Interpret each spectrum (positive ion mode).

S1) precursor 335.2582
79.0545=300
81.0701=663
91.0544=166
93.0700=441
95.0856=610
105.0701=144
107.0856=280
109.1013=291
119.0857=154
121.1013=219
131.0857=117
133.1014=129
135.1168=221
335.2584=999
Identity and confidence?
Composition C21H35O3+; not identified further. Elutes at 11.9 min.
Assigned peaks: 335.2584 C21H35O3+ precursor; 135.1168 C10H15+; 133.1014 C10H13+; 131.0857 C10H11+; 121.1013 C9H13+; 119.0857 C9H11+; 109.1013 C8H13+; 107.0856 C8H11+; 105.0701 C8H9+; 95.0856 C7H11+; 93.0700 C7H9+; 91.0544 C7H7+; 81.0701 C6H9+; 79.0545 C6H7+

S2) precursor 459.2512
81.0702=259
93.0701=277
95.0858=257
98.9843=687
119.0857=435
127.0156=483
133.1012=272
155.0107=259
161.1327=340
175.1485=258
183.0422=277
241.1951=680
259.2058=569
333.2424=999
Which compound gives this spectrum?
Likely formula C23H39O7P ([M+H]+, ion C23H40O7P+). Elutes at 11.9 min.
Assigned peaks: 333.2424 C21H33O3+; 259.2058 C18H27O+; 241.1951 C18H25+; 183.0422 C5H12O5P+; 175.1485 C13H19+; 161.1327 C12H17+; 155.0107 C3H8O5P+; 133.1012 C10H13+; 127.0156 C2H8O4P+; 119.0857 C9H11+; 98.9843 H4O4P+; 95.0858 C7H11+; 93.0701 C7H9+; 81.0702 C6H9+
Possible structures for C23H39O7P [M+H]+ (probability): CCC=CCC=CCC=CCC=CCCCCC(=O)OCC(O)COP(=O)(O)OCC (in silico): 0.15; CCC=CCC=CCC=CCC=CCCCCC(=O)OC(CO)COP(=O)(O)OCC (in silico): 0.03; something else: 0.82

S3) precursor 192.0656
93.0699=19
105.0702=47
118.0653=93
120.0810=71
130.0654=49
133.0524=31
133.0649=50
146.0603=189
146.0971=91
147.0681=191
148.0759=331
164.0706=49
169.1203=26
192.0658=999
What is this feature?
Composition C10H10NO3+; not identified further. Elutes at 11.9 min.
Assigned peaks: 192.0658 C10H10NO3+ precursor; 164.0706 C9H10NO2+ loss of CO; 148.0759 C9H10NO+ loss of CO2; 147.0681 C9H9NO+•; 146.0603 C9H8NO+ loss of CH2O2; 133.0649 C9H9O+ loss of CHNO2; 130.0654 C9H8N+ loss of CH2O3; 120.0810 C8H10N+ loss of C2O3; 118.0653 C8H8N+ loss of C2H2O3; 105.0702 C8H9+ loss of C2HNO3; 93.0699 C7H9+ loss of C3HNO3

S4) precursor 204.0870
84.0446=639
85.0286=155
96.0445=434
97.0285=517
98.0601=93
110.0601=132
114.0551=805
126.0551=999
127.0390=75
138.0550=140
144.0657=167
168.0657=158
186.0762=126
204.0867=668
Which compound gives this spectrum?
Composition C8H14NO5+; not identified further. Likely class: Organooxygen compounds. Elutes at 11.9 min.
Assigned peaks: 204.0867 C8H14NO5+ precursor; 186.0762 C8H12NO4+ loss of H2O; 168.0657 C8H10NO3+ loss of 2 H2O; 144.0657 C6H10NO3+ loss of C2H4O2; 138.0550 C7H8NO2+ loss of CH6O3; 127.0390 C6H7O3+ loss of C2H7NO2; 126.0551 C6H8NO2+ loss of C2H6O3; 114.0551 C5H8NO2+ loss of C3H6O3; 110.0601 C6H8NO+ loss of C2H6O4; 98.0601 C5H8NO+; 97.0285 C5H5O2+; 96.0445 C5H6NO+; 85.0286 C4H5O2+; 84.0446 C4H6NO+

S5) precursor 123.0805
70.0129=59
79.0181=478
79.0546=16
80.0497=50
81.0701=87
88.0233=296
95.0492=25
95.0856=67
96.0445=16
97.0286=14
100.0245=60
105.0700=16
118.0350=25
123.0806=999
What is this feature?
Likely formula C8H10O ([M+H]+, ion C8H11O+). Elutes at 11.9 min.
Assigned peaks: 123.0806 C8H11O+ precursor; 95.0856 C7H11+ loss of CO; 95.0492 C6H7O+ loss of C2H4; 81.0701 C6H9+ loss of C2H2O; 79.0181 C5H3O+ loss of C3H8
Possible structures for C8H10O [M+H]+ (probability): 4-Ethylphenol, CCc1ccc(O)cc1: 0.13; 1-Phenylethanol, CC(O)c1ccccc1: 0.05; 2-Methylbenzyl alcohol, Cc1ccccc1CO: 0.04; 2,6-Xylenol, Cc1cccc(C)c1O: 0.03; something else: 0.75

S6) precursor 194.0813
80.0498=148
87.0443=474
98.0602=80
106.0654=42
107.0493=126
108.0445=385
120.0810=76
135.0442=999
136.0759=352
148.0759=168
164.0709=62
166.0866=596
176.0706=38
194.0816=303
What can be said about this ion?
Composition C10H12NO3+; not identified further. Elutes at 11.9 min.
Assigned peaks: 194.0816 C10H12NO3+ precursor; 166.0866 C9H12NO2+ loss of CO; 164.0709 C9H10NO2+ loss of CH2O; 148.0759 C9H10NO+ loss of CH2O2; 136.0759 C8H10NO+ loss of C2H2O2; 135.0442 C8H7O2+ loss of C2H5NO; 120.0810 C8H10N+ loss of C2H2O3; 108.0445 C6H6NO+ loss of C4H6O2; 107.0493 C7H7O+ loss of C3H5NO2; 106.0654 C7H8N+ loss of C3H4O3; 98.0602 C5H8NO+ loss of C5H4O2; 87.0443 C4H7O2+; 80.0498 C5H6N+

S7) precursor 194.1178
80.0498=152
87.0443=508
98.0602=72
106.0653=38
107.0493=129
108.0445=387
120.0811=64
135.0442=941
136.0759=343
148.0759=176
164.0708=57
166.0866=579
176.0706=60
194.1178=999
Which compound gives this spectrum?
Composition C11H16NO2+; not identified further. Elutes at 11.9 min.
Assigned peaks: 194.1178 C11H16NO2+ precursor; 166.0866 C9H12NO2+ loss of C2H4; 164.0708 C9H10NO2+ loss of C2H6; 148.0759 C9H10NO+ loss of C2H6O; 136.0759 C8H10NO+ loss of C3H6O; 135.0442 C8H7O2+ loss of C3H9N; 120.0811 C8H10N+ loss of C3H6O2; 108.0445 C6H6NO+ loss of C5H10O; 107.0493 C7H7O+ loss of C4H9NO; 106.0653 C7H8N+ loss of C4H8O2; 98.0602 C5H8NO+ loss of C6H8O; 87.0443 C4H7O2+; 80.0498 C5H6N+

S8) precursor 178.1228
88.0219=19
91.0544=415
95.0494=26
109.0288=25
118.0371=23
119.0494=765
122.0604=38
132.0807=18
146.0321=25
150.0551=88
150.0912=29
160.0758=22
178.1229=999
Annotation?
Composition C11H16NO+; not identified further. Elutes at 12.0 min.
Assigned peaks: 178.1229 C11H16NO+ precursor; 122.0604 C7H8NO+ loss of C4H8; 119.0494 C8H7O+ loss of C3H9N; 91.0544 C7H7+ loss of C4H9NO

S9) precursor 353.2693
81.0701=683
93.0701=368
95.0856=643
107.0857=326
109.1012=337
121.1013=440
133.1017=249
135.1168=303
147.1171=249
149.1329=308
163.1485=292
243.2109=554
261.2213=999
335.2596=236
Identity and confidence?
Composition C21H37O4+; not identified further. Likely class: Fatty Acyls. Elutes at 12.0 min.
Assigned peaks: 335.2596 C21H35O3+ loss of H2O; 261.2213 C18H29O+ loss of C3H8O3; 243.2109 C18H27+; 163.1485 C12H19+; 149.1329 C11H17+; 147.1171 C11H15+; 135.1168 C10H15+; 133.1017 C10H13+; 121.1013 C9H13+; 109.1012 C8H13+; 107.0857 C8H11+; 95.0856 C7H11+; 93.0701 C7H9+; 81.0701 C6H9+

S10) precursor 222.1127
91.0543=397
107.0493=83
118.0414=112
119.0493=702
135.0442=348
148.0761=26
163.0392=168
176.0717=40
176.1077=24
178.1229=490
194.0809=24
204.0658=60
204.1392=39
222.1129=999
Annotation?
Composition C12H16NO3+; not identified further. Elutes at 12.0 min.
Assigned peaks: 222.1129 C12H16NO3+ precursor; 178.1229 C11H16NO+ loss of CO2; 176.0717 C10H10NO2+ loss of C2H6O; 163.0392 C9H7O3+ loss of C3H9N; 135.0442 C8H7O2+ loss of C4H9NO; 119.0493 C8H7O+; 118.0414 C8H6O+•; 107.0493 C7H7O+; 91.0543 C7H7+

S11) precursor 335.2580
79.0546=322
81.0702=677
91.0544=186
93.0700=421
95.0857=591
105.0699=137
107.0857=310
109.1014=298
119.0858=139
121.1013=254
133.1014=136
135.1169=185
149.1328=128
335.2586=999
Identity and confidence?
Composition C21H35O3+; not identified further. Elutes at 12.0 min.
Assigned peaks: 335.2586 C21H35O3+ precursor; 149.1328 C11H17+; 135.1169 C10H15+; 133.1014 C10H13+; 121.1013 C9H13+; 119.0858 C9H11+; 109.1014 C8H13+; 107.0857 C8H11+; 105.0699 C8H9+; 95.0857 C7H11+; 93.0700 C7H9+; 91.0544 C7H7+; 81.0702 C6H9+; 79.0546 C6H7+

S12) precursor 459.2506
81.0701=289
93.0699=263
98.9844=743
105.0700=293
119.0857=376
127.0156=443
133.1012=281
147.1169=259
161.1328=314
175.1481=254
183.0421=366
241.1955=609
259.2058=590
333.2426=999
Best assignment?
Likely formula C23H39O7P ([M+H]+, ion C23H40O7P+). Likely class: Glycerophospholipids. Elutes at 12.0 min.
Assigned peaks: 333.2426 C21H33O3+; 259.2058 C18H27O+; 241.1955 C18H25+; 183.0421 C5H12O5P+; 175.1481 C13H19+; 161.1328 C12H17+; 147.1169 C11H15+; 133.1012 C10H13+; 127.0156 C2H8O4P+; 119.0857 C9H11+; 105.0700 C8H9+; 98.9844 H4O4P+; 93.0699 C7H9+; 81.0701 C6H9+
Possible structures for C23H39O7P [M+H]+ (probability): CCC=CCC=CCC=CCC=CCCCCC(=O)OCC(O)COP(=O)(O)OCC (in silico): 0.15; CCC=CCC=CCC=CCC=CCCCCC(=O)OC(CO)COP(=O)(O)OCC (in silico): 0.03; something else: 0.82

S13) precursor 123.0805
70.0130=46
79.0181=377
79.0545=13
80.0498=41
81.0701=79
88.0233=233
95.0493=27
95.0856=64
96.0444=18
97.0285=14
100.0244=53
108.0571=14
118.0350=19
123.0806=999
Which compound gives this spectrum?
Likely formula C8H10O ([M+H]+, ion C8H11O+). Elutes at 12.0 min.
Assigned peaks: 123.0806 C8H11O+ precursor; 95.0856 C7H11+ loss of CO; 95.0493 C6H7O+ loss of C2H4; 81.0701 C6H9+ loss of C2H2O; 79.0181 C5H3O+ loss of C3H8
Possible structures for C8H10O [M+H]+ (probability): 4-Ethylphenol, CCc1ccc(O)cc1: 0.13; 1-Phenylethanol, CC(O)c1ccccc1: 0.05; 2-Methylbenzyl alcohol, Cc1ccccc1CO: 0.04; 2,6-Xylenol, Cc1cccc(C)c1O: 0.03; something else: 0.75

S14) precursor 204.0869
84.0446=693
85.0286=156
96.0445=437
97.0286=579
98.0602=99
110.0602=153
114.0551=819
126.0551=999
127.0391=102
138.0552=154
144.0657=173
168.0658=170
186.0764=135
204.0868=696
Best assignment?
Composition C8H14NO5+; not identified further. Likely class: Organooxygen compounds. Elutes at 12.1 min.
Assigned peaks: 204.0868 C8H14NO5+ precursor; 186.0764 C8H12NO4+ loss of H2O; 168.0658 C8H10NO3+ loss of 2 H2O; 144.0657 C6H10NO3+ loss of C2H4O2; 138.0552 C7H8NO2+ loss of CH6O3; 127.0391 C6H7O3+ loss of C2H7NO2; 126.0551 C6H8NO2+ loss of C2H6O3; 114.0551 C5H8NO2+ loss of C3H6O3; 110.0602 C6H8NO+ loss of C2H6O4; 98.0602 C5H8NO+; 97.0286 C5H5O2+; 96.0445 C5H6NO+; 85.0286 C4H5O2+; 84.0446 C4H6NO+

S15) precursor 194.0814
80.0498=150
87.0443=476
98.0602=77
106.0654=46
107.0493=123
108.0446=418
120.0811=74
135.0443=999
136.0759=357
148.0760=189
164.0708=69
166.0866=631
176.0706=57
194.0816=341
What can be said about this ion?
Composition C10H12NO3+; not identified further. Elutes at 12.1 min.
Assigned peaks: 194.0816 C10H12NO3+ precursor; 176.0706 C10H10NO2+ loss of H2O; 166.0866 C9H12NO2+ loss of CO; 164.0708 C9H10NO2+ loss of CH2O; 148.0760 C9H10NO+ loss of CH2O2; 136.0759 C8H10NO+ loss of C2H2O2; 135.0443 C8H7O2+ loss of C2H5NO; 120.0811 C8H10N+ loss of C2H2O3; 108.0446 C6H6NO+ loss of C4H6O2; 107.0493 C7H7O+ loss of C3H5NO2; 106.0654 C7H8N+ loss of C3H4O3; 98.0602 C5H8NO+ loss of C5H4O2; 87.0443 C4H7O2+; 80.0498 C5H6N+

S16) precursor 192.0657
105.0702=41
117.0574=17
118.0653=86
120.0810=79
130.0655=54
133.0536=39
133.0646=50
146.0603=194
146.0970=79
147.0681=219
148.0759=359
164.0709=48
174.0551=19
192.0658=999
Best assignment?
Likely formula C10H9NO3 ([M+H]+, ion C10H10NO3+). Elutes at 12.1 min.
Assigned peaks: 192.0658 C10H10NO3+ precursor; 174.0551 C10H8NO2+ loss of H2O; 164.0709 C9H10NO2+ loss of CO; 148.0759 C9H10NO+ loss of CO2; 147.0681 C9H9NO+•; 146.0603 C9H8NO+ loss of CH2O2; 133.0646 C9H9O+ loss of CHNO2; 130.0655 C9H8N+ loss of CH2O3; 120.0810 C8H10N+ loss of C2O3; 118.0653 C8H8N+ loss of C2H2O3; 105.0702 C8H9+ loss of C2HNO3

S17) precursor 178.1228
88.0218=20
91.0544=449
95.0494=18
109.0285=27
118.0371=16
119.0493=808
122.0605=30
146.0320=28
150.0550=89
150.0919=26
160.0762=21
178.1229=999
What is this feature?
Composition C11H16NO+; not identified further. Elutes at 12.1 min.
Assigned peaks: 178.1229 C11H16NO+ precursor; 119.0493 C8H7O+ loss of C3H9N; 91.0544 C7H7+ loss of C4H9NO

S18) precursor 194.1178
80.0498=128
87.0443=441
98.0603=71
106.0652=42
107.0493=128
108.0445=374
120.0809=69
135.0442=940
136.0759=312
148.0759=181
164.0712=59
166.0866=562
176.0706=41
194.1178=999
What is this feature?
Likely formula C11H15NO2 ([M+H]+, ion C11H16NO2+). Elutes at 12.1 min.
Assigned peaks: 194.1178 C11H16NO2+ precursor; 166.0866 C9H12NO2+ loss of C2H4; 164.0712 C9H10NO2+ loss of C2H6; 148.0759 C9H10NO+ loss of C2H6O; 136.0759 C8H10NO+ loss of C3H6O; 135.0442 C8H7O2+ loss of C3H9N; 120.0809 C8H10N+ loss of C3H6O2; 108.0445 C6H6NO+ loss of C5H10O; 107.0493 C7H7O+ loss of C4H9NO; 106.0652 C7H8N+ loss of C4H8O2; 98.0603 C5H8NO+ loss of C6H8O; 87.0443 C4H7O2+; 80.0498 C5H6N+
Possible structures (probability): isoproterenol, CC(C)NCC(O)c1ccc(O)c(O)c1 as [M+H-H2O]+: 0.05; 2-phenyl-2-(propylamino)acetic acid, CCCNC(C(=O)O)c1ccccc1 as [M+H]+: 0.05; 2-phenyl-2-(propan-2-ylamino)acetic acid, CC(C)NC(C(=O)O)c1ccccc1 as [M+H]+: 0.03; something else: 0.87

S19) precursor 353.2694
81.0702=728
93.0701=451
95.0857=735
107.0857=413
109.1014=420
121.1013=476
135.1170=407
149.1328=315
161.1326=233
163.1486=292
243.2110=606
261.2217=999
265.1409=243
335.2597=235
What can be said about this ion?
Composition C21H37O4+; not identified further. Elutes at 12.1 min.
Assigned peaks: 261.2217 C18H29O+ loss of C3H8O3; 243.2110 C18H27+; 163.1486 C12H19+; 161.1326 C12H17+; 149.1328 C11H17+; 135.1170 C10H15+; 121.1013 C9H13+; 109.1014 C8H13+; 107.0857 C8H11+; 95.0857 C7H11+; 93.0701 C7H9+; 81.0702 C6H9+

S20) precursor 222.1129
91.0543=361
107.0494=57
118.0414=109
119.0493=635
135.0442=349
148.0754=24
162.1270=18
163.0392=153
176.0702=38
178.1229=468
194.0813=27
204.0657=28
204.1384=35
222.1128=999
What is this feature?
Composition C12H16NO3+; not identified further. Elutes at 12.2 min.
Assigned peaks: 222.1128 C12H16NO3+ precursor; 194.0813 C10H12NO3+ loss of C2H4; 178.1229 C11H16NO+ loss of CO2; 176.0702 C10H10NO2+ loss of C2H6O; 163.0392 C9H7O3+ loss of C3H9N; 135.0442 C8H7O2+ loss of C4H9NO; 119.0493 C8H7O+; 118.0414 C8H6O+•; 107.0494 C7H7O+; 91.0543 C7H7+

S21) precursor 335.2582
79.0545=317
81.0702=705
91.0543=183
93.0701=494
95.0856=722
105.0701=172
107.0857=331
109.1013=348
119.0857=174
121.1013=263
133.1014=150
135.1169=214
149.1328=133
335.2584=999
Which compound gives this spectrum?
Composition C21H35O3+; not identified further. Elutes at 12.2 min.
Assigned peaks: 335.2584 C21H35O3+ precursor; 149.1328 C11H17+; 135.1169 C10H15+; 133.1014 C10H13+; 121.1013 C9H13+; 119.0857 C9H11+; 109.1013 C8H13+; 107.0857 C8H11+; 105.0701 C8H9+; 95.0856 C7H11+; 93.0701 C7H9+; 91.0543 C7H7+; 81.0702 C6H9+; 79.0545 C6H7+

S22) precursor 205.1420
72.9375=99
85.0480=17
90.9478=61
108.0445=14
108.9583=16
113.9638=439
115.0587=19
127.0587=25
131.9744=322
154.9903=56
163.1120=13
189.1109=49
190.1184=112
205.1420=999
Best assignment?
No confident match or formula. Elutes at 12.2 min.

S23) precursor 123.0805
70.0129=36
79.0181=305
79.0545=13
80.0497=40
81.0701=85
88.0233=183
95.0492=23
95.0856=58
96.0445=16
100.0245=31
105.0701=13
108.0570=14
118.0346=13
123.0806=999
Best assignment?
Likely formula C8H10O ([M+H]+, ion C8H11O+). Elutes at 12.2 min.
Assigned peaks: 123.0806 C8H11O+ precursor; 105.0701 C8H9+ loss of H2O; 95.0856 C7H11+ loss of CO; 95.0492 C6H7O+ loss of C2H4; 81.0701 C6H9+ loss of C2H2O; 79.0545 C6H7+ loss of C2H4O; 79.0181 C5H3O+ loss of C3H8
Possible structures for C8H10O [M+H]+ (probability): 4-Ethylphenol, CCc1ccc(O)cc1: 0.13; 1-Phenylethanol, CC(O)c1ccccc1: 0.05; 2-Methylbenzyl alcohol, Cc1ccccc1CO: 0.04; 2,6-Xylenol, Cc1cccc(C)c1O: 0.03; something else: 0.75

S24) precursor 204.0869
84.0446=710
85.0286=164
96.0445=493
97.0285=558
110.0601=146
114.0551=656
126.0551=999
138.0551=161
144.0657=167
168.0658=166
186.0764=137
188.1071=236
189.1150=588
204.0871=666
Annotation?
Composition C8H14NO5+; not identified further. Likely class: Organooxygen compounds. Elutes at 12.2 min.
Assigned peaks: 204.0871 C8H14NO5+ precursor; 186.0764 C8H12NO4+ loss of H2O; 168.0658 C8H10NO3+ loss of 2 H2O; 144.0657 C6H10NO3+ loss of C2H4O2; 138.0551 C7H8NO2+ loss of CH6O3; 126.0551 C6H8NO2+ loss of C2H6O3; 114.0551 C5H8NO2+ loss of C3H6O3; 110.0601 C6H8NO+ loss of C2H6O4; 97.0285 C5H5O2+; 96.0445 C5H6NO+; 85.0286 C4H5O2+; 84.0446 C4H6NO+

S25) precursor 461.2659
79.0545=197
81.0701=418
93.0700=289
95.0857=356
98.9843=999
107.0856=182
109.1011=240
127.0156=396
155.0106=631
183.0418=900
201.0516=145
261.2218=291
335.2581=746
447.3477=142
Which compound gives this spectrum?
Likely formula C23H41O7P ([M+H]+, ion C23H42O7P+). Likely class: Glycerophospholipids. Elutes at 12.2 min.
Assigned peaks: 335.2581 C21H35O3+; 261.2218 C18H29O+; 201.0516 C5H14O6P+; 183.0418 C5H12O5P+; 155.0106 C3H8O5P+; 127.0156 C2H8O4P+; 109.1011 C8H13+; 107.0856 C8H11+; 98.9843 H4O4P+; 95.0857 C7H11+; 93.0700 C7H9+; 81.0701 C6H9+; 79.0545 C6H7+
Possible structures for C23H41O7P [M+H]+ (probability): CCC=CCC=CCC=CCCCCCCCC(=O)OCC(O)COP(=O)(O)OCC: 0.43; CCC=CCC=CCC=CCCCCCCCC(=O)OC(CO)COP(=O)(O)OCC (in silico): 0.04; something else: 0.53

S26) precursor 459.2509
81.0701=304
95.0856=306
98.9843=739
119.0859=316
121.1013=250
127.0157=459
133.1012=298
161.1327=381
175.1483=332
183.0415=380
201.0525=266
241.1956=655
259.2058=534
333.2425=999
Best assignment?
Likely formula C23H39O7P ([M+H]+, ion C23H40O7P+). Elutes at 12.2 min.
Assigned peaks: 333.2425 C21H33O3+; 259.2058 C18H27O+; 241.1956 C18H25+; 201.0525 C5H14O6P+; 183.0415 C5H12O5P+; 175.1483 C13H19+; 161.1327 C12H17+; 133.1012 C10H13+; 127.0157 C2H8O4P+; 121.1013 C9H13+; 119.0859 C9H11+; 98.9843 H4O4P+; 95.0856 C7H11+; 81.0701 C6H9+
Possible structures for C23H39O7P [M+H]+ (probability): CCC=CCC=CCC=CCC=CCCCCC(=O)OCC(O)COP(=O)(O)OCC (in silico): 0.15; CCC=CCC=CCC=CCC=CCCCCC(=O)OC(CO)COP(=O)(O)OCC (in silico): 0.03; something else: 0.82

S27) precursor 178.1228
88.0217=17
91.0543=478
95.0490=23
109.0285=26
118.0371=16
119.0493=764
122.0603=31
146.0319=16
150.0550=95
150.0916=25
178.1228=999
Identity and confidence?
Composition C11H16NO+; not identified further. Elutes at 12.3 min.
Assigned peaks: 178.1228 C11H16NO+ precursor; 122.0603 C7H8NO+ loss of C4H8; 119.0493 C8H7O+ loss of C3H9N; 91.0543 C7H7+ loss of C4H9NO

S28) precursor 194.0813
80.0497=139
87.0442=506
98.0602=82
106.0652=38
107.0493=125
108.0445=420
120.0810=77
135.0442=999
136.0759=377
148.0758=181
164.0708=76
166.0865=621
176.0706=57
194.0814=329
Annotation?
Composition C10H12NO3+; not identified further. Elutes at 12.3 min.
Assigned peaks: 194.0814 C10H12NO3+ precursor; 176.0706 C10H10NO2+ loss of H2O; 166.0865 C9H12NO2+ loss of CO; 164.0708 C9H10NO2+ loss of CH2O; 148.0758 C9H10NO+ loss of CH2O2; 136.0759 C8H10NO+ loss of C2H2O2; 135.0442 C8H7O2+ loss of C2H5NO; 120.0810 C8H10N+ loss of C2H2O3; 108.0445 C6H6NO+ loss of C4H6O2; 107.0493 C7H7O+ loss of C3H5NO2; 98.0602 C5H8NO+ loss of C5H4O2; 87.0442 C4H7O2+; 80.0497 C5H6N+

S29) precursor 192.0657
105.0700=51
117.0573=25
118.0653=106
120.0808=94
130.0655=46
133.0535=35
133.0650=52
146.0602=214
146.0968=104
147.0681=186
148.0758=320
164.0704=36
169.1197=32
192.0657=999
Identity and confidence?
Likely formula C10H9NO3 ([M+H]+, ion C10H10NO3+). Elutes at 12.3 min.
Assigned peaks: 192.0657 C10H10NO3+ precursor; 164.0704 C9H10NO2+ loss of CO; 148.0758 C9H10NO+ loss of CO2; 147.0681 C9H9NO+•; 146.0602 C9H8NO+ loss of CH2O2; 133.0650 C9H9O+ loss of CHNO2; 130.0655 C9H8N+ loss of CH2O3; 120.0808 C8H10N+ loss of C2O3; 118.0653 C8H8N+ loss of C2H2O3; 105.0700 C8H9+ loss of C2HNO3

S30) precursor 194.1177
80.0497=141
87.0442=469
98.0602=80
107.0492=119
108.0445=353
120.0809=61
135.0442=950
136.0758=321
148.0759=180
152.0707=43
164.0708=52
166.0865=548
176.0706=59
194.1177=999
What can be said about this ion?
Likely formula C11H15NO2 ([M+H]+, ion C11H16NO2+). Elutes at 12.3 min.
Assigned peaks: 194.1177 C11H16NO2+ precursor; 166.0865 C9H12NO2+ loss of C2H4; 164.0708 C9H10NO2+ loss of C2H6; 152.0707 C8H10NO2+ loss of C3H6; 148.0759 C9H10NO+ loss of C2H6O; 136.0758 C8H10NO+ loss of C3H6O; 135.0442 C8H7O2+ loss of C3H9N; 120.0809 C8H10N+ loss of C3H6O2; 108.0445 C6H6NO+ loss of C5H10O; 107.0492 C7H7O+ loss of C4H9NO; 98.0602 C5H8NO+ loss of C6H8O; 87.0442 C4H7O2+; 80.0497 C5H6N+
Possible structures (probability): isoproterenol, CC(C)NCC(O)c1ccc(O)c(O)c1 as [M+H-H2O]+: 0.05; 2-phenyl-2-(propylamino)acetic acid, CCCNC(C(=O)O)c1ccccc1 as [M+H]+: 0.05; 2-phenyl-2-(propan-2-ylamino)acetic acid, CC(C)NC(C(=O)O)c1ccccc1 as [M+H]+: 0.03; something else: 0.87

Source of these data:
Acquired on: Q Exactive
Sample metadata: method: Scherzo column, positive ESI, Q Exactive; run type: blank
Dataset: Tomato Endophyte Positive Mode
